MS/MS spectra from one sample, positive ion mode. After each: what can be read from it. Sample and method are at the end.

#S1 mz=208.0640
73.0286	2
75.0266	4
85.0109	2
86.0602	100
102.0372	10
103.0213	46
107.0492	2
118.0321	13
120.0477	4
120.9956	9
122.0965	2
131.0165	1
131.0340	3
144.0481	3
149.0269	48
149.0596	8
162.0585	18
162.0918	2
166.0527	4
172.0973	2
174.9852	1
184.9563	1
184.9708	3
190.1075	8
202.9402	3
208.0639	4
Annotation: Likely formula C7H13NO4S ([M+H]+, ion C7H14NO4S+). Class: Carboxylic acids and derivatives. Retention 334 s.
Chance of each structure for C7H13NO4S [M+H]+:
- 17% CC(=O)NCCSCC(O)C(=O)O (in silico)
- 4% S-(2-Hydroxyethyl)-N-acetyl-cysteine, CC(=O)NC(CSCCO)C(=O)O
- 79% other
Peak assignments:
- 86.0602 C4H8NO+ (C3H6O3S lost)
- 102.0372 C4H8NS+ (C3H6O4 lost)
- 103.0213 C4H7OS+ (C3H7NO3 lost)
- 118.0321 C4H8NOS+ (C3H6O3 lost)
- 120.9956 C3H5O3S+ (C4H9NO lost)
- 149.0269 C5H9O3S+ (C2H5NO lost)
- 162.0585 C6H12NO2S+ (CH2O2 lost)
- 166.0527 C5H12NO3S+ (C2H2O lost)
- 208.0639 C7H14NO4S+ precursor

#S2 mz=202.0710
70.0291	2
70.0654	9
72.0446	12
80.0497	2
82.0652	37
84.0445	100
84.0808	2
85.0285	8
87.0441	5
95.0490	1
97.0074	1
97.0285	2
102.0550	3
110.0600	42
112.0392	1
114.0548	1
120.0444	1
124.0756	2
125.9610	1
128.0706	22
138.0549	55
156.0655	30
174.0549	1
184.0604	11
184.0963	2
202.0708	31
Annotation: Composition C8H12NO5+; not identified further. Retention 442 s.
Peak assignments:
- 70.0654 C4H8N+ (C4H4O5 lost)
- 72.0446 C3H6NO+ (C5H6O4 lost)
- 82.0652 C5H8N+ (C3H4O5 lost)
- 84.0445 C4H6NO+ (C4H6O4 lost)
- 85.0285 C4H5O2+ (C4H7NO3 lost)
- 87.0441 C4H7O2+ (C4H5NO3 lost)
- 110.0600 C6H8NO+ (C2H4O4 lost)
- 128.0706 C6H10NO2+ (C2H2O3 lost)
- 138.0549 C7H8NO2+ (CH2O2 + H2O lost)
- 156.0655 C7H10NO3+ (CH2O2 lost)
- 184.0604 C8H10NO4+ (H2O lost)
- 202.0708 C8H12NO5+ precursor

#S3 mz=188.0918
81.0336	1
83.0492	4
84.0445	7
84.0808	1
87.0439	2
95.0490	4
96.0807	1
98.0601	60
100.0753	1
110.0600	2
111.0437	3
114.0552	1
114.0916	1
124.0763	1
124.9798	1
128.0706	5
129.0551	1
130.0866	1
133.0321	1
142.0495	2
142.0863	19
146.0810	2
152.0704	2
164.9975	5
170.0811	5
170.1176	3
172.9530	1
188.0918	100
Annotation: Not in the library, but it fragments like Aminoadipate (NC(CCCC(=O)O)C(=O)O) offset by +26.0157 = +C2H2. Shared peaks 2, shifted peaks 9. Formula C8H13NO4, [M+H]+. Treat the relationship as a lead only. Retention 298 s.
Peak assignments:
- 84.0445 C4H6NO+ (C4H8O3 lost)
- 84.0808 C5H10N+ (C3H4O4 lost)
- 96.0807 C6H10N+ (C2H4O4 lost)
- 98.0601 C5H8NO+ (C3H6O3 lost)
- 110.0600 C6H8NO+ (C2H6O3 lost)
- 111.0437 C6H7O2+ (C2H7NO2 lost)
- 114.0552 C5H8NO2+ (C3H6O2 lost)
- 114.0916 C6H12NO+ (C2H2O3 lost)
- 124.0763 C7H10NO+ (CH2O2 + H2O lost)
- 128.0706 C6H10NO2+ (C2H4O2 lost)
- 129.0551 C6H9O3+ (C2H5NO lost)
- 142.0863 C7H12NO2+ (CH2O2 lost)
- 170.0811 C8H12NO3+ (H2O lost)
- 188.0918 C8H14NO4+ precursor

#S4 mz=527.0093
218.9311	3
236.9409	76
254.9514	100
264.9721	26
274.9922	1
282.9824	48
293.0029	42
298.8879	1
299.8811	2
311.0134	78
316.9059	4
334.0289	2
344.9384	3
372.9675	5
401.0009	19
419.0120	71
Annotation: No annotation. Retention 415 s.

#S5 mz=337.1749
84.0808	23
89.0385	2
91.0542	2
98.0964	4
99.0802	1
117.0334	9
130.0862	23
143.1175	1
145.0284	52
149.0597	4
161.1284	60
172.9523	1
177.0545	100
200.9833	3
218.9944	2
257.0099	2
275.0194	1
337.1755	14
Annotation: Likely formula C17H24N2O5 ([M+H]+, ion C17H25N2O5+). Retention 476 s.
Chance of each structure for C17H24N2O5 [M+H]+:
- 9% CNC(CCCCNC(=O)C=Cc1ccc(O)c(OC)c1)C(=O)O (in silico)
- 6% CNCCCCC(NC(=O)C=Cc1ccc(O)c(OC)c1)C(=O)O (in silico)
- 85% other
Peak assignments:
- 84.0808 C5H10N+
- 117.0334 C8H5O+
- 130.0862 C6H12NO2+
- 145.0284 C9H5O2+ (C8H20N2O3 lost)
- 161.1284 C7H17N2O2+ (C10H8O3 lost)
- 177.0545 C10H9O3+ (C7H16N2O2 lost)
- 337.1755 C17H25N2O5+ precursor

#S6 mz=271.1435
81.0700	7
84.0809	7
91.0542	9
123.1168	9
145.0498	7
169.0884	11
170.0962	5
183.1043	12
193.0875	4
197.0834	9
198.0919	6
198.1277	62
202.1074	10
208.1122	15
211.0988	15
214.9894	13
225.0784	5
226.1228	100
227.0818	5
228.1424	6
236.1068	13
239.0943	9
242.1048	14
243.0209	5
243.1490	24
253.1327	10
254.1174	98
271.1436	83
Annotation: Likely formula C16H18N2O2 ([M+H]+, ion C16H19N2O2+). Retention 478 s.
Peak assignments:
- 81.0700 C6H9+ (C10H10N2O2 lost)
- 84.0809 C5H10N+ (C11H9NO2 lost)
- 91.0542 C7H7+ (C9H12N2O2 lost)
- 123.1168 C9H15+ (C7H4N2O2 lost)
- 169.0884 C12H11N+•
- 170.0962 C12H12N+ (C4H7NO2 lost)
- 183.1043 C13H13N+•
- 198.0919 C13H12NO+ (C3H7NO lost)
- 198.1277 C14H16N+ (C2H3NO2 lost)
- 208.1122 C15H14N+ (CH5NO2 lost)
- 211.0988 C14H13NO+•
- 226.1228 C15H16NO+ (CH3NO lost)
- 227.0818 C13H11N2O2+ (C3H8 lost)
- 236.1068 C16H14NO+ (H2O + NH3 lost)
- 242.1048 C14H14N2O2+•
- 243.1490 C15H19N2O+ (CO lost)
- 253.1327 C16H17N2O+ (H2O lost)
- 254.1174 C16H16NO2+ (NH3 lost)
- 271.1436 C16H19N2O2+ precursor

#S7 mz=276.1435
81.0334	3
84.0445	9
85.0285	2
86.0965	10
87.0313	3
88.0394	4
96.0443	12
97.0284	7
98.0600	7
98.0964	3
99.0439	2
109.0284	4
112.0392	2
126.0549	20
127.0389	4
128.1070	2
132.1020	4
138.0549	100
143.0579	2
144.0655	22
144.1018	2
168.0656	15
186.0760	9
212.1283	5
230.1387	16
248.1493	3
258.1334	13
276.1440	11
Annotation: Composition C12H22NO6+; not identified further. Retention 144 s.
Chance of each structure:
- 18% CC(=O)NC1C(OC2CCC2)OC(CO)C(O)C1O as [M+H]+
- 9% CC(C)CC(NC(C=O)C(O)C(O)C(O)CO)C(=O)O as [M+H-H2O]+
- 73% other
Peak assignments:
- 84.0445 C4H6NO+ (C8H16O5 lost)
- 86.0965 C5H12N+ (C7H10O6 lost)
- 88.0394 C3H6NO2+ (C9H16O4 lost)
- 96.0443 C5H6NO+ (C7H16O5 lost)
- 97.0284 C5H5O2+ (C7H17NO4 lost)
- 98.0600 C5H8NO+ (C7H14O5 lost)
- 109.0284 C6H5O2+ (C6H17NO4 lost)
- 126.0549 C6H8NO2+ (C6H14O4 lost)
- 127.0389 C6H7O3+ (C6H15NO3 lost)
- 132.1020 C6H14NO2+ (C6H8O4 lost)
- 138.0549 C7H8NO2+ (C5H14O4 lost)
- 144.0655 C6H10NO3+ (C6H12O3 lost)
- 186.0760 C8H12NO4+ (C4H10O2 lost)
- 212.1283 C11H18NO3+ (CH2O2 + H2O lost)
- 230.1387 C11H20NO4+ (CH2O2 lost)
- 258.1334 C12H20NO5+ (H2O lost)
- 276.1440 C12H22NO6+ precursor

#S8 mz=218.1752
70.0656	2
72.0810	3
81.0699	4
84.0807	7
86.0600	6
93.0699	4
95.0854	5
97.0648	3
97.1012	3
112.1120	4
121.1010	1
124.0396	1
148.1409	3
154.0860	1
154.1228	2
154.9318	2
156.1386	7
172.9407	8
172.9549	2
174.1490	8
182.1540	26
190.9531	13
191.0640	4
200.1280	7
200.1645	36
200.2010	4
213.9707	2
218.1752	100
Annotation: Likely formula C11H23NO3 ([M+H]+, ion C11H24NO3+). Retention 465 s.
Chance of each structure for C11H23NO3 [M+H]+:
- 35% 9-(2-hydroxyethylamino)nonanoic acid, O=C(O)CCCCCCCCNCCO
- 3% 8-(3-hydroxypropylamino)octanoic acid, O=C(O)CCCCCCCNCCCO
- 62% other
Peak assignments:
- 70.0656 C4H8N+ (C7H16O3 lost)
- 72.0810 C4H10N+ (C7H14O3 lost)
- 81.0699 C6H9+ (C5H15NO3 lost)
- 84.0807 C5H10N+ (C6H14O3 lost)
- 86.0600 C4H8NO+ (C7H16O2 lost)
- 93.0699 C7H9+ (C4H15NO3 lost)
- 95.0854 C7H11+ (C4H13NO3 lost)
- 97.0648 C6H9O+ (C5H15NO2 lost)
- 97.1012 C7H13+ (C4H11NO3 lost)
- 112.1120 C7H14N+ (C4H10O3 lost)
- 154.1228 C9H16NO+ (C2H8O2 lost)
- 156.1386 C9H18NO+ (C2H6O2 lost)
- 174.1490 C9H20NO2+ (C2H4O lost)
- 182.1540 C11H20NO+ (2 H2O lost)
- 200.1645 C11H22NO2+ (H2O lost)
- 218.1752 C11H24NO3+ precursor

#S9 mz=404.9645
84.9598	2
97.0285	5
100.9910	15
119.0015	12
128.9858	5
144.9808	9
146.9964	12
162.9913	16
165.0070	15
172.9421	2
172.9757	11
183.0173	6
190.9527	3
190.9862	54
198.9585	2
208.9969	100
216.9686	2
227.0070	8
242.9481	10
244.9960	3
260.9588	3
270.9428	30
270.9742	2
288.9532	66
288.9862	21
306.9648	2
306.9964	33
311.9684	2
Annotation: No confident match or formula. Retention 157 s.

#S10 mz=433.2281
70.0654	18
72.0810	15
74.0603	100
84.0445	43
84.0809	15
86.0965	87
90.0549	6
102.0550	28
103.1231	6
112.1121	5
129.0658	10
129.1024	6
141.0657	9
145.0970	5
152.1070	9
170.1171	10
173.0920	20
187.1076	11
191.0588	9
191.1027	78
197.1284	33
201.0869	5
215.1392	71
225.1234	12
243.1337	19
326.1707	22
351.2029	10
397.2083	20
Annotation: Likely formula C18H32N4O8 ([M+H]+, ion C18H33N4O8+). Retention 449 s.
Peak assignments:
- 70.0654 C4H8N+
- 72.0810 C4H10N+
- 74.0603 C3H8NO+
- 84.0445 C4H6NO+
- 84.0809 C5H10N+
- 86.0965 C5H12N+
- 90.0549 C3H8NO2+
- 102.0550 C4H8NO2+
- 103.1231 C5H15N2+
- 112.1121 C7H14N+
- 129.0658 C5H9N2O2+
- 129.1024 C6H13N2O+
- 141.0657 C6H9N2O2+
- 145.0970 C6H13N2O2+
- 152.1070 C9H14NO+
- 170.1171 C9H16NO2+
- 173.0920 C7H13N2O3+
- 187.1076 C8H15N2O3+
- 191.1027 C7H15N2O4+
- 197.1284 C10H17N2O2+
- 201.0869 C8H13N2O4+
- 215.1392 C10H19N2O3+
- 225.1234 C11H17N2O3+
- 243.1337 C11H19N2O4+ (C7H14N2O4 lost)
- 326.1707 C15H24N3O5+ (C3H9NO3 lost)
- 397.2083 C18H29N4O6+ (2 H2O lost)

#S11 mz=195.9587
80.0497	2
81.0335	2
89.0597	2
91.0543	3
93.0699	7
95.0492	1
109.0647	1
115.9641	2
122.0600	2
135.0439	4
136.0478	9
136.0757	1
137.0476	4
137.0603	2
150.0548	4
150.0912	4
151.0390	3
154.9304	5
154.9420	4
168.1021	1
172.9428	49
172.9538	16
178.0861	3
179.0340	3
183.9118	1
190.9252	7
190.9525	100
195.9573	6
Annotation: Not annotated. Retention 305 s.

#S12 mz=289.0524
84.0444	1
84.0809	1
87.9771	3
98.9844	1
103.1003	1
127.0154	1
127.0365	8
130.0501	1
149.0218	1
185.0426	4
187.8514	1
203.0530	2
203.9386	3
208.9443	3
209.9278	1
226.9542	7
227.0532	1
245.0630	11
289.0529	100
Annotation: Likely formula C9H14O9 ([M+Na]+, ion C9H14NaO9+). Retention 133 s.
Chance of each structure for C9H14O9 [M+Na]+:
- 24% O=C(O)CC(=O)OCC1OC(O)C(O)C(O)C1O
- 5% O=CC(O)C(O)C(O)C(O)COC(=O)CC(=O)O
- 71% other
Peak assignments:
- 127.0365 C4H8NaO3+ (C5H6O6 lost)
- 149.0218 C6H6NaO3+ (C3H8O6 lost)
- 185.0426 C6H10NaO5+ (C3H4O4 lost)
- 203.0530 C6H12NaO6+ (C3H2O3 lost)
- 227.0532 C8H12NaO6+ (CH2O3 lost)
- 245.0630 C8H14NaO7+ (CO2 lost)
- 289.0529 C9H14NaO9+ precursor

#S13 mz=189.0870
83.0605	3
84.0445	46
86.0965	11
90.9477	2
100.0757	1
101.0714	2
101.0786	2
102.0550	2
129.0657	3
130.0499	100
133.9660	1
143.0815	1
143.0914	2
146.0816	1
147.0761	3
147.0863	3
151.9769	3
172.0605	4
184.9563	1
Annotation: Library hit: Aceglutamide; C7H12N2O4; [M+H]+; CC(=O)NC(CCC(N)=O)C(=O)O. (Organic acids and derivatives / Carboxylic acids and derivatives). Retention 145 s.
Peak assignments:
- 83.0605 C4H7N2+ (C3H6O4 lost)
- 84.0445 C4H6NO+ (C3H7NO3 lost)
- 101.0714 C4H9N2O+ (C3H4O3 lost)
- 102.0550 C4H8NO2+ (C3H5NO2 lost)
- 129.0657 C5H9N2O2+ (C2H4O2 lost)
- 130.0499 C5H8NO3+ (C2H5NO lost)
- 143.0815 C6H11N2O2+ (CH2O2 lost)
- 147.0761 C5H11N2O3+ (C2H2O lost)
- 172.0605 C7H10NO4+ (NH3 lost)

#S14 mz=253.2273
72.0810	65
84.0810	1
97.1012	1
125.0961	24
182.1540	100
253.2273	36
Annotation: Composition C15H29N2O+; not identified further. Retention 438 s.
Peak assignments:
- 72.0810 C4H10N+ (C11H19NO lost)
- 125.0961 C8H13O+ (C7H16N2 lost)
- 182.1540 C11H20NO+ (C4H9N lost)
- 253.2273 C15H29N2O+ precursor

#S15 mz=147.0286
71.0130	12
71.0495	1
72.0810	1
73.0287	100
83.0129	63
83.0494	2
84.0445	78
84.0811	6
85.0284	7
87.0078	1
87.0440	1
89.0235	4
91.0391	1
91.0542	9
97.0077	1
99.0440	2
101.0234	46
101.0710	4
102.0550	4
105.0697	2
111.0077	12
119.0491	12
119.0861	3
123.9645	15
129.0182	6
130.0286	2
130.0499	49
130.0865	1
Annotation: Composition C5H7O5+; not identified further. Possibly formed in the source. Retention 182 s.
Peak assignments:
- 71.0130 C3H3O2+ (C2H4O3 lost)
- 73.0287 C3H5O2+ (C2H2O3 lost)
- 83.0129 C4H3O2+ (CH2O2 + H2O lost)
- 85.0284 C4H5O2+ (CH2O3 lost)
- 101.0234 C4H5O3+ (CH2O2 lost)
- 111.0077 C5H3O3+ (2 H2O lost)
- 129.0182 C5H5O4+ (H2O lost)

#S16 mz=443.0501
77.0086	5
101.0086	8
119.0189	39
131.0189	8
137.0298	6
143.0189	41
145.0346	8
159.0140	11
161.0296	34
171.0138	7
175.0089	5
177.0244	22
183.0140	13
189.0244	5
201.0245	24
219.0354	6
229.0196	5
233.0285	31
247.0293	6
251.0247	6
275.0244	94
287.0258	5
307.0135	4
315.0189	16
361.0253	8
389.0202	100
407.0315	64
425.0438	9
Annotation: No confident match or formula. Retention 183 s.

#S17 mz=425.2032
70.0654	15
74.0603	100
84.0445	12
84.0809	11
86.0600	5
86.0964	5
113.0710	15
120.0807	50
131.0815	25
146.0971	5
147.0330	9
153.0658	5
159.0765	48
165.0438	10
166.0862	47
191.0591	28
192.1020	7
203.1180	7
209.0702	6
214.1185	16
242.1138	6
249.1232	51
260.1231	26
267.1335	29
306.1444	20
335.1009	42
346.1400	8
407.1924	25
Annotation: Likely formula C19H28N4O7 ([M+H]+, ion C19H29N4O7+). Retention 457 s.
Chance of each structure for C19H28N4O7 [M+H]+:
- 11% CC(O)C(N)C(=O)NCC(=O)NC(C(=O)NC(Cc1ccccc1)C(=O)O)C(C)O (in silico)
- 4% CC(O)C(NC(=O)CN)C(=O)NC(C(=O)NC(Cc1ccccc1)C(=O)O)C(C)O (in silico)
- 85% other
Peak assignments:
- 70.0654 C4H8N+
- 74.0603 C3H8NO+
- 84.0445 C4H6NO+
- 84.0809 C5H10N+
- 86.0600 C4H8NO+
- 86.0964 C5H12N+
- 113.0710 C5H9N2O+
- 120.0807 C8H10N+
- 131.0815 C5H11N2O2+
- 146.0971 C10H12N+
- 153.0658 C7H9N2O2+
- 159.0765 C6H11N2O3+
- 166.0862 C9H12NO2+
- 192.1020 C11H14NO2+
- 203.1180 C12H15N2O+
- 209.0702 C13H9N2O+
- 214.1185 C9H16N3O3+
- 242.1138 C10H16N3O4+ (C9H13NO3 lost)
- 249.1232 C13H17N2O3+ (C6H12N2O4 lost)
- 260.1231 C10H18N3O5+ (C9H11NO2 lost)
- 267.1335 C13H19N2O4+ (C6H10N2O3 lost)
- 306.1444 C15H20N3O4+ (C4H9NO3 lost)
- 335.1009 C16H17NO7+•
- 346.1400 C17H20N3O5+ (C2H9NO2 lost)
- 407.1924 C19H27N4O6+ (H2O lost)

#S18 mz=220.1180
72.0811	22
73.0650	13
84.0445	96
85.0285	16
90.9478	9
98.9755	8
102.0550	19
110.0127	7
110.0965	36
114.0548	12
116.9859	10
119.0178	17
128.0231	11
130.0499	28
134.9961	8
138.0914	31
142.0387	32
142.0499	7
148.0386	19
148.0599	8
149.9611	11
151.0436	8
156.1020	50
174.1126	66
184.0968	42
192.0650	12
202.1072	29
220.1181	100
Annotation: Likely formula C9H17NO5 ([M+H]+, ion C9H18NO5+). Class: Carboxylic acids and derivatives. Retention 110 s.
Chance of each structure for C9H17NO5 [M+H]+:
- 11% 2-(2-hydroxybutylamino)pentanedioic acid, CCC(O)CNC(CCC(=O)O)C(=O)O
- 8% CC(O)C(C)NC(CCC(=O)O)C(=O)O (in silico)
- 3% O=C(O)CCC(NCCCCO)C(=O)O (in silico)
- 78% other
Peak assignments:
- 72.0811 C4H10N+ (C5H8O5 lost)
- 73.0650 C4H9O+ (C5H9NO4 lost)
- 84.0445 C4H6NO+ (C5H12O4 lost)
- 85.0285 C4H5O2+ (C5H13NO3 lost)
- 102.0550 C4H8NO2+ (C5H10O3 lost)
- 110.0965 C7H12N+ (C2H6O5 lost)
- 114.0548 C5H8NO2+ (C4H10O3 lost)
- 130.0499 C5H8NO3+ (C4H10O2 lost)
- 138.0914 C8H12NO+ (CH6O4 lost)
- 142.0499 C6H8NO3+ (C3H10O2 lost)
- 148.0599 C5H10NO4+ (C4H8O lost)
- 156.1020 C8H14NO2+ (CH2O2 + H2O lost)
- 174.1126 C8H16NO3+ (CH2O2 lost)
- 184.0968 C9H14NO3+ (2 H2O lost)
- 202.1072 C9H16NO4+ (H2O lost)
- 220.1181 C9H18NO5+ precursor

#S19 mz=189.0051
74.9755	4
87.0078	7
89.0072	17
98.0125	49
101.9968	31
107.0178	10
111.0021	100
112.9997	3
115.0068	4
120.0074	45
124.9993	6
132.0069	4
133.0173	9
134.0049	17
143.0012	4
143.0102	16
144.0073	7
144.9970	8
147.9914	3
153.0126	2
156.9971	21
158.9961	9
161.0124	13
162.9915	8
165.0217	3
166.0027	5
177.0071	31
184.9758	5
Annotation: No annotation. Retention 330 s.

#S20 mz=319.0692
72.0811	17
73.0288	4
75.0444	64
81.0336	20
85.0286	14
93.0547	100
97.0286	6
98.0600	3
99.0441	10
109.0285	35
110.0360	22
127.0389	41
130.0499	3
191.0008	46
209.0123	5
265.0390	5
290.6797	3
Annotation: Likely formula C9H18O10S ([M+H]+, ion C9H19O10S+). Class: Glycerolipids. Retention 304 s.
Chance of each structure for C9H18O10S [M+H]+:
- 48% O=S(=O)(O)CC1OC(OCC(O)CO)C(O)C(O)C1O
- 12% O=S(=O)(O)CC1OC(OC(CO)CO)C(O)C(O)C1O
- 40% other
Peak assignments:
- 75.0444 C3H7O2+
- 81.0336 C5H5O+
- 85.0286 C4H5O2+
- 93.0547 C3H9O3+
- 97.0286 C5H5O2+
- 99.0441 C5H7O2+
- 109.0285 C6H5O2+
- 110.0360 C6H6O2+•
- 127.0389 C6H7O3+ (C3H12O7S lost)
- 191.0008 C6H7O5S+ (C3H12O5 lost)
- 209.0123 C6H9O6S+ (C3H10O4 lost)

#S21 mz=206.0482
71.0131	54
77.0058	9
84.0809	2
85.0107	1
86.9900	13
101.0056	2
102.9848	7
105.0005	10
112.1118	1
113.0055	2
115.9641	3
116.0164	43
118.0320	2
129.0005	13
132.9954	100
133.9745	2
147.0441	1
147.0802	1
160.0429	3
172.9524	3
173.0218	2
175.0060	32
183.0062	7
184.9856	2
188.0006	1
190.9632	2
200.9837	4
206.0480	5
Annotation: Likely formula C7H11NO4S ([M+H]+, ion C7H12NO4S+). Retention 441 s.
Chance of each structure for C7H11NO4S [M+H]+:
- 10% CNC(CSC(=O)C(C)=O)C(=O)O (in silico)
- 90% other
Peak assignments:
- 71.0131 C3H3O2+ (C4H9NO2S lost)
- 77.0058 C2H5OS+ (C5H7NO3 lost)
- 86.9900 C3H3OS+ (C4H9NO3 lost)
- 102.9848 C3H3O2S+ (C4H9NO2 lost)
- 105.0005 C3H5O2S+ (C4H7NO2 lost)
- 116.0164 C4H6NOS+ (C3H6O3 lost)
- 129.0005 C5H5O2S+ (C2H7NO2 lost)
- 132.9954 C4H5O3S+ (C3H7NO lost)
- 175.0060 C6H7O4S+ (CH5N lost)
- 206.0480 C7H12NO4S+ precursor

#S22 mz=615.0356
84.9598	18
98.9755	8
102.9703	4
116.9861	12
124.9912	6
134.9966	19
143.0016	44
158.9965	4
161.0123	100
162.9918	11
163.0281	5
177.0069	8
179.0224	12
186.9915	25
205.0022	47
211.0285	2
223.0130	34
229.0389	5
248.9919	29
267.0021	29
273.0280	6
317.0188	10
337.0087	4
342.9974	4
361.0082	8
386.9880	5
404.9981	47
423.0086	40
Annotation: Unassigned. Retention 330 s.

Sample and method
Species: Solanum lycopersicum
Acquired on: Q Exactive
Preparation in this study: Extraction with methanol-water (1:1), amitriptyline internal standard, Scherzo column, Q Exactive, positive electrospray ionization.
Sample metadata: time: 24h; method: Scherzo column, positive ESI, Q Exactive; extract: methanol-water (1:1); material: Seedling
Data set: Tomato Endophyte Positive Mode
Tags: Tomato, Endophyte
